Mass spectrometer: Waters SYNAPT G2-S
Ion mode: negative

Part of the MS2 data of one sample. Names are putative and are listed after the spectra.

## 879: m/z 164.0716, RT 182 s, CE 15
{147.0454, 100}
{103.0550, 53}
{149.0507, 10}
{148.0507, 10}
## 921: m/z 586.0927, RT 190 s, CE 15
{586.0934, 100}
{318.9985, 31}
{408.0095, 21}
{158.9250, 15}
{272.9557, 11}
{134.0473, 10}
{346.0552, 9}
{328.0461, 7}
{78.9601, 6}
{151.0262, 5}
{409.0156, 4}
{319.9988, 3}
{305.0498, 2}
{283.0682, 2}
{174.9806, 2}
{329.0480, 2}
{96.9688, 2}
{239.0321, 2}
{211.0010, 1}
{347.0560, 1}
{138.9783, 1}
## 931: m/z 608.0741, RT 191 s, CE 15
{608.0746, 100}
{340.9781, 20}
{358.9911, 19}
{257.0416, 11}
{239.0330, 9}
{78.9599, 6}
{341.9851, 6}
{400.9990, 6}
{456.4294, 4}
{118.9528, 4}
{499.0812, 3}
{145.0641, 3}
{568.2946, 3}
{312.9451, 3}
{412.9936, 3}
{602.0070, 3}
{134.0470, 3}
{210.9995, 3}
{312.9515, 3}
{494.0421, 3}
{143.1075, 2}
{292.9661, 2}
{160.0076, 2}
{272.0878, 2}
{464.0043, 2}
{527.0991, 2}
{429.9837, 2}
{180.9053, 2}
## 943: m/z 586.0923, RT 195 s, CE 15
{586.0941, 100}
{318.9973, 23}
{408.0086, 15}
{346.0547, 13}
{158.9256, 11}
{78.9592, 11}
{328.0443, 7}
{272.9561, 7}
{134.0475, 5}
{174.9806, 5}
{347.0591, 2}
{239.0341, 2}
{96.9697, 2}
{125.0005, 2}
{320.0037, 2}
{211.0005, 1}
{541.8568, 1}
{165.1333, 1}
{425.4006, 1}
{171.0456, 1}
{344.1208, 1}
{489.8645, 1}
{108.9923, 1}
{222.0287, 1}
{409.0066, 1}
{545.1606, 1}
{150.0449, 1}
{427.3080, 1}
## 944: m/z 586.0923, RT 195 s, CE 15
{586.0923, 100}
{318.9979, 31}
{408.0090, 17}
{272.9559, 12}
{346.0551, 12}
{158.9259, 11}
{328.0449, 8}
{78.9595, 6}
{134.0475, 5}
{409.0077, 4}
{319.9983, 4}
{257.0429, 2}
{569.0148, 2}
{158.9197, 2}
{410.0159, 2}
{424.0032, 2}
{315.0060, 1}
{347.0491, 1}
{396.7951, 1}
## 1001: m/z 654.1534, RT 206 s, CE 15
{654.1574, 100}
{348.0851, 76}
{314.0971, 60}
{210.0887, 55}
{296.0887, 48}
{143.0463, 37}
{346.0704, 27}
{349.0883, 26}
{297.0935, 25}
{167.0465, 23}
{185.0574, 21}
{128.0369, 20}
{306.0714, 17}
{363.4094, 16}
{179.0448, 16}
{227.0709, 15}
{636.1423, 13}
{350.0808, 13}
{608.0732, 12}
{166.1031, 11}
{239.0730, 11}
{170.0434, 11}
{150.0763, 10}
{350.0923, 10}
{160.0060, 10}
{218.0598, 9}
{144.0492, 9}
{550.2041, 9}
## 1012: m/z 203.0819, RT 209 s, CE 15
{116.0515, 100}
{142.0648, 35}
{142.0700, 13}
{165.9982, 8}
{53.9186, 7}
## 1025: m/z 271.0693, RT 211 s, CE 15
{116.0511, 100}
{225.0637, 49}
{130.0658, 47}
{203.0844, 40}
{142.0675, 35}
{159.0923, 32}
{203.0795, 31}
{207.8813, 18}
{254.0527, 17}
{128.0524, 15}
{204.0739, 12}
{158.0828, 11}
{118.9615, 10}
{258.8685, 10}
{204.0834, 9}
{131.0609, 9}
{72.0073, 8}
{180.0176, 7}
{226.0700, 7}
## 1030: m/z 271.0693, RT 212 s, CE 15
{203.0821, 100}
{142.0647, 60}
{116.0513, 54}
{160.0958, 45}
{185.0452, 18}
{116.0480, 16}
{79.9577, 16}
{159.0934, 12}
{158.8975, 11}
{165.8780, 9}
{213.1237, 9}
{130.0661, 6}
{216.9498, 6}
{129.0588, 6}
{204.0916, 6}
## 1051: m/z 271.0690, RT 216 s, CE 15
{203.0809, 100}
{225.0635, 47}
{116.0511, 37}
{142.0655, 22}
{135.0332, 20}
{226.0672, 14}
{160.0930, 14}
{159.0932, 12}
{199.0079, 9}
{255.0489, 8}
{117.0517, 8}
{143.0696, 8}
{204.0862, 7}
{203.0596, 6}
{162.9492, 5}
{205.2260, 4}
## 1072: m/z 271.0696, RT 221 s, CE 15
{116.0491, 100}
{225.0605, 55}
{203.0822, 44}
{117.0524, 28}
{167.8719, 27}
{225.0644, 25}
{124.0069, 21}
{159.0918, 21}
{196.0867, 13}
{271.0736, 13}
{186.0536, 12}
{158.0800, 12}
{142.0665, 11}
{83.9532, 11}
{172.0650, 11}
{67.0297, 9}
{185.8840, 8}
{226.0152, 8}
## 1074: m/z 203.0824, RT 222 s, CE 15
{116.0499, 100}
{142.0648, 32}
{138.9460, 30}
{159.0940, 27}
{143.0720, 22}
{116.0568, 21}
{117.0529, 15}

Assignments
879 (164.0716): Composition C9H10NO2-; not identified further.
Peak assignments: 103.0550: C8H7-; 147.0454: C9H7O2-
921 (586.0927): C17H26N5O14P2-; most likely C17H27N5O14P2 as [M-H]-. No structure assigned. Likely class: Purine nucleotides.
Ranked candidates for C17H27N5O14P2 [M-H]-: CCOC1OC(COP(=O)(O)OP(=O)(O)OCC2OC(n3cnc4c(N)ncnc43)C(O)C2O)C(O)C1O (0.09); CC1OC(COP(=O)(O)OP(=O)(O)OCC2OC(n3cnc4c(N)ncnc43)C(O)C2O)C(O)C(O)C1O (in silico) (0.07); Nc1ncnc2c1ncn2C1OC(COP(=O)(O)OP(=O)(O)OC2CC(CO)C(O)C(O)C2O)C(O)C1O (0.04); none of these (0.80)
Peak assignments: 78.9601: O3P-; 96.9688: H2O4P-; 586.0934: precursor
931 (608.0741): C17H25N5NaO14P2-; most likely C17H27N5O14P2 as [M+Na-2H]-. No structure assigned. Likely class: Purine nucleotides. This ion alone may not settle the call.
Peak assignments: 78.9599: O3P-; 143.1075: C8H15O2-; 608.0746: precursor
943 (586.0923): C17H26N5O14P2-; most likely C17H27N5O14P2 as [M-H]-. No structure assigned.
Ranked candidates for C17H27N5O14P2 [M-H]-: CCOC1OC(COP(=O)(O)OP(=O)(O)OCC2OC(n3cnc4c(N)ncnc43)C(O)C2O)C(O)C1O (0.09); CC1OC(COP(=O)(O)OP(=O)(O)OCC2OC(n3cnc4c(N)ncnc43)C(O)C2O)C(O)C(O)C1O (in silico) (0.07); Nc1ncnc2c1ncn2C1OC(COP(=O)(O)OP(=O)(O)OC2CC(CO)C(O)C(O)C2O)C(O)C1O (0.04); none of these (0.80)
Peak assignments: 78.9592: O3P-; 96.9697: H2O4P-; 134.0475: C5H4N5-; 586.0941: precursor
944 (586.0923): C17H26N5O14P2-; most likely C17H27N5O14P2 as [M-H]-. No structure assigned. Likely class: Purine nucleotides.
Ranked candidates for C17H27N5O14P2 [M-H]-: CCOC1OC(COP(=O)(O)OP(=O)(O)OCC2OC(n3cnc4c(N)ncnc43)C(O)C2O)C(O)C1O (0.09); CC1OC(COP(=O)(O)OP(=O)(O)OCC2OC(n3cnc4c(N)ncnc43)C(O)C2O)C(O)C(O)C1O (in silico) (0.07); Nc1ncnc2c1ncn2C1OC(COP(=O)(O)OP(=O)(O)OC2CC(CO)C(O)C(O)C2O)C(O)C1O (0.04); none of these (0.80)
Peak assignments: 78.9595: O3P-; 134.0475: C5H4N5-; 586.0923: precursor
1001 (654.1534): Formula only (level 4): C32H23F2N7O7, [M-H]-.
Peak assignments: 143.0463: C5H7N2O3-; 636.1423: C32H20F2N7O6-; 654.1574: precursor
1012 (203.0819): C11H11N2O2-; most likely C11H12N2O2 as [M-H]-. No structure assigned.
Ranked candidates for C11H12N2O2 [M-H]-: Tryptophan, NC(Cc1c[nH]c2ccccc12)C(=O)O (0.32); none of these (0.68)
Peak assignments: 116.0515: C8H6N-
1025 (271.0693): Composition C12H12N2NaO4-; not identified further. Likely class: Indoles and derivatives. This ion alone may not settle the call.
Peak assignments: 116.0511: C8H6N-; 130.0658: C9H8N-; 131.0609: C8H7N2-; 142.0675: C10H8N-; 159.0923: C10H11N2-; 203.0844: C11H11N2O2-; 225.0637: C11H10N2NaO2-
1030 (271.0693): Composition C12H12N2NaO4-; not identified further. Likely class: Indoles and derivatives. This ion alone may not settle the call.
Peak assignments: 116.0480: C6H7NNa-; 116.0513: C8H6N-; 130.0661: C9H8N-; 142.0647: C8H9NNa-; 159.0934: C10H11N2-; 185.0452: C9H8NNaO2-•; 203.0821: C11H11N2O2-
1051 (271.0690): Composition C12H12N2NaO4-; not identified further. This ion alone may not settle the call.
Peak assignments: 116.0511: C8H6N-; 135.0332: C7H5NO2-•; 142.0655: C10H8N-; 159.0932: C10H11N2-; 225.0635: C11H10N2NaO2-
1072 (271.0696): Composition C12H12N2NaO4-; not identified further. This ion alone may not settle the call.
Peak assignments: 67.0297: C3H3N2-; 116.0491: C6H7NNa-; 142.0665: C10H8N-; 172.0650: C10H8N2O-•; 186.0536: C9H9NNaO2-; 203.0822: C11H11N2O2-; 225.0644: C11H10N2NaO2-; 271.0736: precursor
1074 (203.0824): C11H11N2O2-; most likely C11H12N2O2 as [M-H]-. No structure assigned.
Ranked candidates for C11H12N2O2 [M-H]-: Tryptophan, NC(Cc1c[nH]c2ccccc12)C(=O)O (0.13); Isotryptophan, NC(Cc1cc2ccccc2[nH]1)C(=O)O (0.04); 3-amino-3-(1H-indol-3-yl)propanoic acid, NC(CC(=O)O)c1c[nH]c2ccccc12 (0.03); none of these (0.80)
Peak assignments: 116.0499: C8H6N-; 159.0940: C10H11N2-
